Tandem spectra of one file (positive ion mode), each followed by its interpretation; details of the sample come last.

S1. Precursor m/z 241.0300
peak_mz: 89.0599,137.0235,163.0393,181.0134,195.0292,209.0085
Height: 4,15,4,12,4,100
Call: No confident match or formula. Observed at 2.3 min.

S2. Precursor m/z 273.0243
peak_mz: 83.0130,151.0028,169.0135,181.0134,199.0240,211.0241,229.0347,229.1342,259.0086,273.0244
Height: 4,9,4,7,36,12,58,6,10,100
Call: Best ion formula, uncertain: C10H9O9+. Observed at 2.3 min.
Peak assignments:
83.0130 C4H3O2+
169.0135 C7H5O5+
181.0134 C8H5O5+ (loss of C2H4O4)
199.0240 C8H7O6+ (loss of C2H2O3)
211.0241 C9H7O6+ (loss of CH2O3)
229.0347 C9H9O7+ (loss of CO2)
259.0086 C9H7O9+ (loss of CH2)
273.0244 C10H9O9+ precursor

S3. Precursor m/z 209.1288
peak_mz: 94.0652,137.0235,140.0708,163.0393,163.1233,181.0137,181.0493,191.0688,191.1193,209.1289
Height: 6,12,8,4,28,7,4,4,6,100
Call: Ion formula C11H17N2O2+; adduct and structure open. Observed at 2.3 min.
Peak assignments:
94.0652 C6H8N+
140.0708 C7H10NO2+ (loss of C4H7N)
163.1233 C10H15N2+ (loss of CH2O2)
209.1289 C11H17N2O2+ precursor

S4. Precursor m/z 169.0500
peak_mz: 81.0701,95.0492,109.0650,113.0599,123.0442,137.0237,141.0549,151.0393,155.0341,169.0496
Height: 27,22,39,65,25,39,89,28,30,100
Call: Ion formula C8H9O4+; adduct and structure open. Observed at 2.3 min.
Peak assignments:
81.0701 C6H9+ (loss of C2O4)
95.0492 C6H7O+ (loss of C2H2O3)
113.0599 C6H9O2+ (loss of C2O2)
123.0442 C7H7O2+ (loss of CH2O2)
137.0237 C7H5O3+ (loss of CH4O)
141.0549 C7H9O3+ (loss of CO)
151.0393 C8H7O3+ (loss of H2O)
155.0341 C7H7O4+ (loss of CH2)
169.0496 C8H9O4+ precursor

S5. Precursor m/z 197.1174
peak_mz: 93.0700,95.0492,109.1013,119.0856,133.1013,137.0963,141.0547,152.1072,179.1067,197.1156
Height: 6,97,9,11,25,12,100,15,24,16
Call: Ion formula C11H17O3+; adduct and structure open. Observed at 2.3 min.
Peak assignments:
93.0700 C7H9+
95.0492 C6H7O+
109.1013 C8H13+ (loss of C3H4O3)
119.0856 C9H11+ (loss of C2H6O3)
133.1013 C10H13+ (loss of CH2O2 + H2O)
137.0963 C9H13O+ (loss of C2H4O2)
141.0547 C7H9O3+ (loss of C4H8)
179.1067 C11H15O2+ (loss of H2O)
197.1156 C11H17O3+ precursor

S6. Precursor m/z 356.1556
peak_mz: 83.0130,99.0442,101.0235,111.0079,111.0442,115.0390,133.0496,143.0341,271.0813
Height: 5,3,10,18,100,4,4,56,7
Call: C13H26NO10+; most likely C13H22O10 as [M+NH4]+. No structure assigned. Class: Organooxygen compounds. Observed at 2.4 min.
Peak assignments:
83.0130 C4H3O2+
101.0235 C4H5O3+
111.0079 C5H3O3+
111.0442 C6H7O2+
143.0341 C6H7O4+
271.0813 C12H15O7+ (loss of CH11NO3)

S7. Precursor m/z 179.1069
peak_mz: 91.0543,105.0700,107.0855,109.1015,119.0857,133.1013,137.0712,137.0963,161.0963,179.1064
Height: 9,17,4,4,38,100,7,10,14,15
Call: Ion formula C11H15O2+; adduct and structure open. Co-elutes with S5, which gives this ion as a fragment: possibly formed in the source. Observed at 2.4 min.
Peak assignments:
91.0543 C7H7+ (loss of C4H8O2)
105.0700 C8H9+ (loss of C3H6O2)
119.0857 C9H11+ (loss of C2H4O2)
133.1013 C10H13+ (loss of CH2O2)
137.0963 C9H13O+ (loss of C2H2O)
161.0963 C11H13O+ (loss of H2O)
179.1064 C11H15O2+ precursor

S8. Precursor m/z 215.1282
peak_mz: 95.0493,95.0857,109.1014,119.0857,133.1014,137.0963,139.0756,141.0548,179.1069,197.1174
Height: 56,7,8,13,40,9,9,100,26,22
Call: C11H19O4+; most likely C11H18O4 as [M+H]+. No structure assigned. Observed at 2.5 min.
Peak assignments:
95.0493 C6H7O+
95.0857 C7H11+
109.1014 C8H13+
119.0857 C9H11+ (loss of C2H8O4)
133.1014 C10H13+ (loss of CH6O4)
137.0963 C9H13O+ (loss of C2H6O3)
139.0756 C8H11O2+ (loss of C3H8O2)
141.0548 C7H9O3+ (loss of C4H10O)
179.1069 C11H15O2+ (loss of 2 H2O)
197.1174 C11H17O3+ (loss of H2O)

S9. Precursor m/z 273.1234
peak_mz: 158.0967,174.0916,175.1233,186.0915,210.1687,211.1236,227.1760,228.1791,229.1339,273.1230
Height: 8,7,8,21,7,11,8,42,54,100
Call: Ion formula C15H17N2O3+; adduct and structure open. Observed at 2.5 min.
Peak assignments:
158.0967 C11H12N+
174.0916 C11H12NO+ (loss of C4H5NO2)
175.1233 C11H15N2+ (loss of C4H2O3)
186.0915 C12H12NO+ (loss of C3H5NO2)
211.1236 C14H15N2+ (loss of CH2O3)
229.1339 C14H17N2O+ (loss of CO2)
273.1230 C15H17N2O3+ precursor

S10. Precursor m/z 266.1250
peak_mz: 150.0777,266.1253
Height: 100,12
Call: C11H16N5O3+; most likely C11H15N5O3 as [M+H]+. No structure assigned. Class: Purine nucleosides. Observed at 2.5 min.
Peak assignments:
150.0777 C6H8N5+
266.1253 C11H16N5O3+ precursor

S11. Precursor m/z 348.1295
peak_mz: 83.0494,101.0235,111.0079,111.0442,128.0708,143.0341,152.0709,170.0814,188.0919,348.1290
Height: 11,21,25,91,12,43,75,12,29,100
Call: Best ion formula, uncertain: C14H22NO9+. Observed at 2.5 min.
Peak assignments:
83.0494 C5H7O+
101.0235 C4H5O3+
111.0079 C5H3O3+
111.0442 C6H7O2+
128.0708 C6H10NO2+
143.0341 C6H7O4+
152.0709 C8H10NO2+
170.0814 C8H12NO3+
188.0919 C8H14NO4+
348.1290 C14H22NO9+ precursor

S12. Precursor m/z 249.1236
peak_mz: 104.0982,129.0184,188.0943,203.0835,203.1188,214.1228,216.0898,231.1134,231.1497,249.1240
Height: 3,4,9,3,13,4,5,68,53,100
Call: Ion formula C13H17N2O3+; adduct and structure open. Observed at 2.6 min.
Peak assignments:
188.0943 C11H12N2O+•
203.1188 C12H15N2O+ (loss of CH2O2)
231.1134 C13H15N2O2+ (loss of H2O)
249.1240 C13H17N2O3+ precursor

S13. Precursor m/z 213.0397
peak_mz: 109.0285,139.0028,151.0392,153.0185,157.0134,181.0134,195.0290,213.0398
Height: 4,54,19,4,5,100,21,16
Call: Ion formula C9H9O6+; adduct and structure open. Observed at 2.6 min.
Peak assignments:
109.0285 C6H5O2+
151.0392 C8H7O3+ (loss of CH2O3)
153.0185 C7H5O4+ (loss of C2H4O2)
157.0134 C6H5O5+ (loss of C3H4O)
181.0134 C8H5O5+ (loss of CH4O)
195.0290 C9H7O5+ (loss of H2O)
213.0398 C9H9O6+ precursor

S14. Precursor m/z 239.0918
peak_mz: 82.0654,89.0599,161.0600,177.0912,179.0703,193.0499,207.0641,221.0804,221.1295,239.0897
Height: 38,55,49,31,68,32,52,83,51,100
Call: C12H15O5+; most likely C12H14O5 as [M+H]+. No structure assigned. Observed at 2.6 min.
Peak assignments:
89.0599 C4H9O2+
161.0600 C10H9O2+ (loss of C2H6O3)
177.0912 C11H13O2+ (loss of CH2O3)
179.0703 C10H11O3+ (loss of C2H4O2)
193.0499 C10H9O4+ (loss of C2H6O)
221.0804 C12H13O4+ (loss of H2O)
239.0897 C12H15O5+ precursor

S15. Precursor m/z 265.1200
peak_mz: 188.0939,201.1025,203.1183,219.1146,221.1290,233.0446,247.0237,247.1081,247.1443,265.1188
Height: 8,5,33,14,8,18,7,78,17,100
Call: No annotation. Observed at 2.6 min.

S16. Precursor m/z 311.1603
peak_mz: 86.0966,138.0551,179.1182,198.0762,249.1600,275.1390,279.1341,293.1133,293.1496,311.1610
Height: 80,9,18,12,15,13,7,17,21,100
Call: C15H23N2O5+; most likely C15H22N2O5 as [M+H]+. No structure assigned. Class: Carboxylic acids and derivatives. Observed at 2.7 min.
Peak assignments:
86.0966 C5H12N+
138.0551 C7H8NO2+
179.1182 C10H15N2O+
198.0762 C9H12NO4+
249.1600 C14H21N2O2+ (loss of CH2O3)
275.1390 C15H19N2O3+ (loss of 2 H2O)
279.1341 C14H19N2O4+ (loss of CH4O)
293.1496 C15H21N2O4+ (loss of H2O)
311.1610 C15H23N2O5+ precursor

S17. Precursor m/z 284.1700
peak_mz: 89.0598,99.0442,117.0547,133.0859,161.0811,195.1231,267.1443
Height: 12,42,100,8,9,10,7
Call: C11H26NO7+; most likely C11H22O7 as [M+NH4]+. No structure assigned. Observed at 2.7 min.
Structure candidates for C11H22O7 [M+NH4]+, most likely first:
O=C(O)CCOCCOCCOCCOCCO (in silico), p=0.10
O=C(CCOCCOCCOCCO)OCCO (in silico), p=0.05
other, p=0.85
Peak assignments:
89.0598 C4H9O2+
99.0442 C5H7O2+
117.0547 C5H9O3+
133.0859 C6H13O3+
195.1231 C8H19O5+ (loss of C3H7NO2)
267.1443 C11H23O7+ (loss of NH3)

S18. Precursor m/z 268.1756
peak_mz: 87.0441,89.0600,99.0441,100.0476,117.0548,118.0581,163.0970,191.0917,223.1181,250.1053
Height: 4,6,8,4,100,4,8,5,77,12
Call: C11H26NO6+; most likely C11H22O6 as [M+NH4]+. No structure assigned. Class: Carboxylic acids and derivatives. Observed at 2.7 min.
Structure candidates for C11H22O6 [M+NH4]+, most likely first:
methyl 2-[2-[2-(2-ethoxyethoxy)ethoxy]ethoxy]acetate, CCOCCOCCOCCOCC(=O)OC, p=0.11
other, p=0.89
Peak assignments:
87.0441 C4H7O2+
89.0600 C4H9O2+
99.0441 C5H7O2+
117.0548 C5H9O3+
163.0970 C7H15O4+
191.0917 C8H15O5+ (loss of C3H11NO)
223.1181 C9H19O6+ (loss of C2H7N)

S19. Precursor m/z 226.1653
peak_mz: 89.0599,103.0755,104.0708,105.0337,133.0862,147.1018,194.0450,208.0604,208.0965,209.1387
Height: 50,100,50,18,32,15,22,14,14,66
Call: Ion formula C9H24NO5+; adduct and structure open. Class: Organooxygen compounds. Observed at 2.8 min.
Peak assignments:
89.0599 C4H9O2+
103.0755 C5H11O2+
133.0862 C6H13O3+ (loss of C3H11NO2)
147.1018 C7H15O3+ (loss of C2H9NO2)
209.1387 C9H21O5+ (loss of NH3)

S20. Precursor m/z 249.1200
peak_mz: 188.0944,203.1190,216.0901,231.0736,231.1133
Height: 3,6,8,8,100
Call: Unknown. Observed at 2.8 min.

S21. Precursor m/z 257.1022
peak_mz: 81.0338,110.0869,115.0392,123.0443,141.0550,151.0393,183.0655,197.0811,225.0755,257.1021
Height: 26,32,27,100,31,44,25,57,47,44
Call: Ion formula C12H17O6+; adduct and structure open. Observed at 2.8 min.
Peak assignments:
81.0338 C5H5O+
115.0392 C5H7O3+
123.0443 C7H7O2+
141.0550 C7H9O3+
151.0393 C8H7O3+
183.0655 C9H11O4+ (loss of C3H6O2)
197.0811 C10H13O4+ (loss of C2H4O2)
225.0755 C11H13O5+ (loss of CH4O)
257.1021 C12H17O6+ precursor

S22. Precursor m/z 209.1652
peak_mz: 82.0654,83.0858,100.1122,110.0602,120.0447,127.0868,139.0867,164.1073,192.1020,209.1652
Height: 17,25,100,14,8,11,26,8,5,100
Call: Ion formula C12H21N2O+; adduct and structure open. Observed at 2.9 min.
Peak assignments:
82.0654 C5H8N+
83.0858 C6H11+
100.1122 C6H14N+
110.0602 C6H8NO+ (loss of C6H13N)
127.0868 C6H11N2O+ (loss of C6H10)
139.0867 C7H11N2O+ (loss of C5H10)
164.1073 C10H14NO+ (loss of C2H7N)
209.1652 C12H21N2O+ precursor

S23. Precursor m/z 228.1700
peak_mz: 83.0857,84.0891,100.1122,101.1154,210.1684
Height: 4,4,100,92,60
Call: Unknown. Observed at 2.9 min.

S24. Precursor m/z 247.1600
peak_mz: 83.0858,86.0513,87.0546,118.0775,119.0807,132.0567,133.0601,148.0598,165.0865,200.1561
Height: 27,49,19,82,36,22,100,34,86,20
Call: Unassigned. Observed at 2.9 min.

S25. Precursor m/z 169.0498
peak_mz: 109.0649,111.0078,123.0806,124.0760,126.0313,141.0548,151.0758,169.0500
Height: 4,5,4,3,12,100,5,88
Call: Ion formula C8H9O4+; adduct and structure open. Class: Organooxygen compounds. Observed at 3.0 min.
Peak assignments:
111.0078 C5H3O3+ (loss of C3H6O)
126.0313 C6H6O3+•
141.0548 C7H9O3+ (loss of CO)
169.0500 C8H9O4+ precursor

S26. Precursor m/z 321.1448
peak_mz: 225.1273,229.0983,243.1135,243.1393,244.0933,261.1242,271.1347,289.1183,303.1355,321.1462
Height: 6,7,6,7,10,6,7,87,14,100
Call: Ion formula C16H21N2O5+; adduct and structure open. Observed at 3.0 min.
Peak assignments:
229.0983 C13H13N2O2+ (loss of C3H8O3)
243.1135 C14H15N2O2+ (loss of C2H6O3)
261.1242 C14H17N2O3+ (loss of C2H4O2)
289.1183 C15H17N2O4+ (loss of CH4O)
321.1462 C16H21N2O5+ precursor

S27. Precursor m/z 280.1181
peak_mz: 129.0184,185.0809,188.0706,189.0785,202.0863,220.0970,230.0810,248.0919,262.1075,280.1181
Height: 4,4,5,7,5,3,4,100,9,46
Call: Ion formula C14H18NO5+; adduct and structure open. Observed at 3.1 min.
Peak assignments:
188.0706 C11H10NO2+ (loss of C3H8O3)
202.0863 C12H12NO2+ (loss of C2H6O3)
248.0919 C13H14NO4+ (loss of CH4O)
262.1075 C14H16NO4+ (loss of H2O)
280.1181 C14H18NO5+ precursor

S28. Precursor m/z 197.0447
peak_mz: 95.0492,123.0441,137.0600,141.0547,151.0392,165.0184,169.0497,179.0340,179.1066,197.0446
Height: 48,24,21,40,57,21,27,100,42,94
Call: C9H9O5+; most likely C9H8O5 as [M+H]+. No structure assigned. Observed at 3.1 min.
Peak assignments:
95.0492 C6H7O+
123.0441 C7H7O2+ (loss of C2H2O3)
141.0547 C7H9O3+ (loss of C2O2)
151.0392 C8H7O3+ (loss of CH2O2)
165.0184 C8H5O4+ (loss of CH4O)
169.0497 C8H9O4+ (loss of CO)
179.0340 C9H7O4+ (loss of H2O)
197.0446 C9H9O5+ precursor

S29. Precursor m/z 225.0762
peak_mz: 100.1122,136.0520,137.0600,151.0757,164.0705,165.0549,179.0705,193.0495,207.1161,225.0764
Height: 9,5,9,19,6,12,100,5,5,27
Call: C11H13O5+; most likely C11H12O5 as [M+H]+. No structure assigned. Observed at 3.1 min.
Peak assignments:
137.0600 C8H9O2+ (loss of C3H4O3)
151.0757 C9H11O2+ (loss of C2H2O3)
165.0549 C9H9O3+ (loss of C2H4O2)
179.0705 C10H11O3+ (loss of CH2O2)
193.0495 C10H9O4+ (loss of CH4O)
225.0764 C11H13O5+ precursor

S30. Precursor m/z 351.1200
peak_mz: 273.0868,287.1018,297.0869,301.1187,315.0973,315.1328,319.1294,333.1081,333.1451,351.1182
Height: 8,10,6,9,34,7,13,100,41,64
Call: Ion formula C16H19N2O7+; adduct and structure open. Observed at 3.1 min.
Peak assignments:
273.0868 C14H13N2O4+ (loss of C2H6O3)
297.0869 C16H13N2O4+ (loss of 3 H2O)
315.0973 C16H15N2O5+ (loss of 2 H2O)
333.1081 C16H17N2O6+ (loss of H2O)
351.1182 C16H19N2O7+ precursor

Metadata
Source given for the study: environmental samples
Instrument: Q Exactive
Material: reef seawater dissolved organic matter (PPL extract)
Setting: coral reef, Moorea
Extract: solid-phase extraction (PPL)
Data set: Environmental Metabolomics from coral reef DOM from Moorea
